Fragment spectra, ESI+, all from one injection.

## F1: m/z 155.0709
strong (>30%): 155.070 [C8H11O3+ precursor] 109.065 [C7H9O+ (CH2O2 lost)] 137.060 [C8H9O2+ (H2O lost)] 113.964
medium (5-30%): 113.060 [C6H9O2+ (C2H2O lost)] 95.050 [C6H7O+ (C2H4O2 lost)] 81.071 [C6H9+ (C2H2O3 lost)] 85.065 [C5H9O+ (C3H2O2 lost)] 91.055 [C7H7+ (CH2O2 + H2O lost)] 127.076 [C7H11O2+ (CO lost)] 72.938 153.055 93.070 [C7H9+ (CH2O3 lost)]
weak (<5%): 67.055 [C5H7+ (C3H4O3 lost)] 111.081 [C7H11O+ (CO2 lost)] 131.974 111.044 [C6H7O2+ (C2H4O lost)] 79.055 [C6H7+ (C2H4O3 lost)] 110.069 97.065 [C6H9O+ (C2H2O2 lost)] 153.070 153.091
Result: The ion is C8H11O3+. Eluted at 224 s.

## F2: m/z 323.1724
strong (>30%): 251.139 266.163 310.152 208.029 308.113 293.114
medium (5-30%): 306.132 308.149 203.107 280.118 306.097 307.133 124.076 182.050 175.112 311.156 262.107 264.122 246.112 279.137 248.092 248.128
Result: No annotation. Eluted at 226 s.

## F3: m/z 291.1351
strong (>30%): 291.134 [C15H19N2O4+ precursor]
medium (5-30%): 98.061 [C5H8NO+ (C10H11NO3 lost)] 275.140 289.156 245.128 274.106 246.112 169.086 [C9H13O3+ (C6H6N2O lost)] 273.124 [C15H17N2O3+ (H2O lost)] 230.117 [C14H16NO2+ (CH3NO2 lost)] 245.116 201.091 [C13H13O2+ (C2H6N2O2 lost)] 159.080 [C11H11O+ (C4H8N2O3 lost)] 203.107 [C13H15O2+ (C2H4N2O2 lost)] 231.100 289.120 189.090 187.076 [C12H11O2+ (C3H8N2O2 lost)] 261.124 [C14H17N2O3+ (CH2O lost)] 273.088 185.096 [C13H13O+ (C2H6N2O3 lost)] 173.096 [C12H13O+ (C3H6N2O3 lost)]
Result: The ion is C15H19N2O4+. Eluted at 227 s.

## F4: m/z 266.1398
strong (>30%): 248.128 [C14H18NO3+ (H2O lost)] 266.138 [C14H20NO4+ precursor] 264.160 264.196
medium (5-30%): 264.123 234.113 [C13H16NO3+ (CH4O lost)] 248.092 250.107 [C13H16NO4+ (CH4 lost)] 219.102 [C13H15O3+ (CH5NO lost)] 222.113 [C12H16NO3+ (C2H4O lost)] 139.039 [C7H7O3+ (C7H13NO lost)] 252.147 247.144 177.091 [C11H13O2+ (C3H7NO2 lost)] 249.132 220.097 [C12H14NO3+ (C2H6O lost)] 205.086 [C12H13O3+ (C2H7NO lost)] 204.102 [C12H14NO2+ (C2H6O2 lost)] 206.081 [C11H12NO3+ (C3H8O lost)] 199.060 233.092 176.107 [C11H14NO+ (C3H6O3 lost)]
Result: The ion is C14H20NO4+. Eluted at 228 s.

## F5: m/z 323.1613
strong (>30%): 209.165 [C12H21N2O+ (C4H2O4 lost)] 114.092 [C6H12NO+] 323.160 [C16H23N2O5+ precursor]
medium (5-30%): 113.108 [C6H13N2+] 96.081 [C6H10N+] 210.169 226.191 305.150 [C16H21N2O4+ (H2O lost)] 266.162 304.117 321.146 306.133 [C16H20NO5+ (NH3 lost)] 306.097 310.152 251.139 [C13H19N2O3+ (C3H4O2 lost)] 307.131 [C15H19N2O5+ (CH4 lost)] 321.181 291.134 [C15H19N2O4+ (CH4O lost)]
weak (<5%): 191.081 [C10H11N2O2+ (C6H12O3 lost)] 273.124 [C15H17N2O3+ (CH6O2 lost)] 69.071 [C5H9+] 262.107
Result: Tentative composition C16H23N2O5+. Eluted at 229 s.

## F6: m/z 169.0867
strong (>30%): 109.065 [C7H9O+ (C2H4O2 lost)] 123.081 [C8H11O+ (CH2O2 lost)] 169.086 [C9H13O3+ precursor] 81.070 [C6H9+ (C3H4O3 lost)] 151.075 [C9H11O2+ (H2O lost)] 128.951 111.044 [C6H7O2+ (C3H6O lost)]
medium (5-30%): 150.055 110.060 141.055 [C7H9O3+ (C2H4 lost)] 95.086 [C7H11+ (C2H2O3 lost)] 79.055 [C6H7+ (C3H6O3 lost)] 167.070 125.060 [C7H9O2+ (C2H4O lost)] 93.070 [C7H9+ (C2H4O3 lost)] 107.086 [C8H11+ (CH2O3 lost)] 95.050 [C6H7O+ (C3H6O2 lost)] 150.091 97.065 [C6H9O+ (C3H4O2 lost)] 128.071 141.091 [C8H13O2+ (CO lost)] 146.961
Result: The ion is C9H13O3+. Eluted at 230 s.

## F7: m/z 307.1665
strong (>30%): 307.165 [C16H23N2O4+ precursor]
medium (5-30%): 289.155 [C16H21N2O3+ (H2O lost)] 275.139 [C15H19N2O3+ (CH4O lost)] 88.076 [C4H10NO+] 206.118 [C12H16NO2+ (C4H7NO2 lost)] 291.135 [C15H19N2O4+ (CH4 lost)] 275.103 290.102 247.108 [C13H15N2O3+ (C3H8O lost)] 288.122 289.121 305.150 290.138 [C16H20NO4+ (NH3 lost)] 276.122 274.107 246.112 [C14H16NO3+ (C2H7NO lost)] 173.096 [C12H13O+ (C4H10N2O3 lost)]
weak (<5%): 136.076 [C8H10NO+ (C8H13NO3 lost)] 235.108 [C12H15N2O3+ (C4H8O lost)] 261.125 [C14H17N2O3+ (C2H6O lost)] 247.144 [C14H19N2O2+ (C2H4O2 lost)] 262.107 [C14H16NO4+ (C2H7N lost)]
Result: Tentative composition C16H23N2O4+. Eluted at 233 s.

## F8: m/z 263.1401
strong (>30%): 263.139 [C14H19N2O3+ precursor] 231.113 [C13H15N2O2+ (CH4O lost)]
medium (5-30%): 261.123 246.112 [C14H16NO3+ (NH3 lost)] 245.128 [C14H17N2O2+ (H2O lost)] 217.086 [C13H13O3+ (CH6N2 lost)] 203.118 [C12H15N2O+ (C2H4O2 lost)] 219.102 [C13H15O3+ (CH4N2 lost)] 203.070 [C12H11O3+ (C2H8N2 lost)] 173.096 [C12H13O+ (C2H6N2O2 lost)] 203.106 [C13H15O2+ (CH4N2O lost)] 189.091 [C12H13O2+ (C2H6N2O lost)] 218.117 [C13H16NO2+ (CH3NO lost)] 175.075 [C11H11O2+ (C3H8N2O lost)] 159.081 [C11H11O+ (C3H8N2O2 lost)] 201.091 [C13H13O2+ (CH6N2O lost)] 261.160 217.122 204.102 [C12H14NO2+ (C2H5NO lost)] 116.071 [C5H10NO2+ (C9H9NO lost)] 261.111 147.081 [C10H11O+ (C4H8N2O2 lost)]
Result: The ion is C14H19N2O3+. Eluted at 233 s.

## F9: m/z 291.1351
strong (>30%): 99.045 [C5H7O2+ (C10H12N2O2 lost)]
medium (5-30%): 291.133 [C15H19N2O4+ precursor] 257.128 258.132 289.155 231.068 100.048
weak (<5%): 273.124 [C15H17N2O3+ (H2O lost)] 261.123 246.112 245.129 245.116 274.106
Result: The ion is C15H19N2O4+. Eluted at 233 s.

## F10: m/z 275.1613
strong (>30%): 257.150 [C12H21N2O4+ (H2O lost)] 197.129 [C10H17N2O2+ (C2H6O3 lost)] 183.113 [C9H15N2O2+ (C3H8O3 lost)]
medium (5-30%): 98.061 [C5H8NO+ (C7H15NO4 lost)] 243.134 [C11H19N2O4+ (CH4O lost)] 132.102 [C6H14NO2+ (C6H9NO3 lost)] 239.092 72.081 [C4H10N+] 84.045 [C4H6NO+ (C8H17NO4 lost)] 258.152 231.101 116.071 [C5H10NO2+ (C7H13NO3 lost)] 229.122 101.060 [C5H9O2+ (C7H14N2O3 lost)] 257.129 201.091 229.086 187.112 231.113 215.107 181.086 [C10H13O3+ (C2H10N2O2 lost)] 157.101
Result: Ion C12H23N2O5+, likely [M+H]+ of C12H22N2O5; structure open. Class: Carboxylic acids and derivatives. Eluted at 233 s.

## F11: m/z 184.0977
strong (>30%): 184.097 [C9H14NO3+ precursor] 110.060 [C6H8NO+ (C3H6O2 lost)] 152.071 [C8H10NO2+ (CH4O lost)] 124.076 [C7H10NO+ (C2H4O2 lost)] 113.964
medium (5-30%): 125.060 [C7H9O2+ (C2H5NO lost)] 123.081 [C8H11O+ (CH3NO2 lost)] 141.959 166.086 [C9H12NO2+ (H2O lost)] 142.086 [C7H12NO2+ (C2H2O lost)] 165.091 151.039 157.101 137.096 123.044 [C7H7O2+ (C2H7NO lost)] 155.086 182.118 85.029 [C4H5O2+ (C5H9NO lost)] 139.075 [C8H11O2+ (CH3NO lost)] 138.091 [C8H12NO+ (CH2O2 lost)] 95.086 [C7H11+ (C2H3NO3 lost)] 95.050 [C6H7O+ (C3H7NO2 lost)]
Result: The ion is C9H14NO3+. May be an in-source fragment. Eluted at 233 s.

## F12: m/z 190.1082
strong (>30%): 173.081 [C8H13O4+ (NH3 lost)] 188.165 127.076 [C7H11O2+ (CH5NO2 lost)] 123.044 [C7H7O2+ (CH9NO2 lost)] 155.070 [C8H11O3+ (H2O + NH3 lost)] 173.071 113.060 [C6H9O2+ (C2H7NO2 lost)]
medium (5-30%): 159.065 [C7H11O4+ (CH5N lost)] 153.091 141.055 [C7H9O3+ (CH7NO lost)] 142.159 161.096 145.101 85.065 [C5H9O+ (C3H7NO3 lost)] 149.023 188.144 171.102 143.086 86.097 [C5H12N+ (C3H4O4 lost)] 132.102 [C6H14NO2+ (C2H2O2 lost)] 95.050 [C6H7O+ (C2H9NO3 lost)] 145.065
Result: The ion is C8H16NO4+. Eluted at 235 s.

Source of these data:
Listed for the study as a whole: Synechococcus, environmental samples
Acquired on: Q Exactive HF-X
Preparation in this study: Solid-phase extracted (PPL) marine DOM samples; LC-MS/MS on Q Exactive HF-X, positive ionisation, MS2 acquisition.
Method: positive mode, MS2, Q Exactive HF-X
Project: DOM Interlab-LCMS 2021 - lab 18
